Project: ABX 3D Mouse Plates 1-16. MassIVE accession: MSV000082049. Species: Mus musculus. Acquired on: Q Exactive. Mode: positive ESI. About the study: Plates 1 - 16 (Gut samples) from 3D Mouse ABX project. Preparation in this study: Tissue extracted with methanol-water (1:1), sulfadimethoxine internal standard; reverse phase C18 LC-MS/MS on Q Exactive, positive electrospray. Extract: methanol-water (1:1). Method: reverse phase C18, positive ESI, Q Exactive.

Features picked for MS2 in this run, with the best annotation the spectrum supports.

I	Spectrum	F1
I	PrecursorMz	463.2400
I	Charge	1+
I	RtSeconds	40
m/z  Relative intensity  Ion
86.097  999  C5H12N+
187.144  962  C9H19N2O2+
231.098  480  C9H15N2O5+
215.139  356  C10H19N2O3+
70.066  344  C4H8N+
72.081  342  C4H10N+
74.060  257  C3H8NO+
120.066  257  C4H10NO3+
129.102  221
84.081  218  C5H10N+
213.087  216  C9H13N2O4+
84.045  190  C4H6NO+
201.124  180  C9H17N2O3+
101.071  170  C4H9N2O+
102.055  143  C4H8NO2+
203.103  131  C8H15N2O4+
249.107  124
110.072  115  C5H8N3+
//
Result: Ion formula C19H35N4O9+; adduct and structure open. Confidence 0.99.

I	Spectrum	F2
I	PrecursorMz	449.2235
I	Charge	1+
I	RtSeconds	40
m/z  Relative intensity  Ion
86.097  999  C5H12N+
173.129  470  C8H17N2O2+
70.066  420  C4H8N+
72.081  320  C4H10N+
129.103  276
231.098  247  C9H15N2O5+
84.081  213  C5H10N+
201.124  202  C9H17N2O3+
110.072  194  C5H8N3+
120.066  166  C4H10NO3+
84.045  150  C4H6NO+
102.055  148  C4H8NO2+
213.087  129  C9H13N2O4+
74.060  125  C3H8NO+
87.055  123  C3H7N2O+
60.045  118  C2H6NO+
147.113  112  C6H15N2O2+
159.113  96  C7H15N2O2+
//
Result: C18H33N4O9+; most likely C18H32N4O9 as [M+H]+. No structure assigned. Confidence 0.95.

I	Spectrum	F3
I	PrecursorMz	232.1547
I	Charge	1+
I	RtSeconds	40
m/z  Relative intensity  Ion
86.097  999  C5H12N+
85.029  824  C4H5O2+
232.155  241  precursor
74.060  114  C3H8NO+
173.081  111  C8H13O4+ loss of C3H9N
87.100  95
60.081  83  C3H10N+
70.066  53  C4H8N+
69.070  51  C5H9+
132.102  32
72.081  31
//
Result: Lipid: CAR 4:0 (C11H21NO4, [M+H]+).
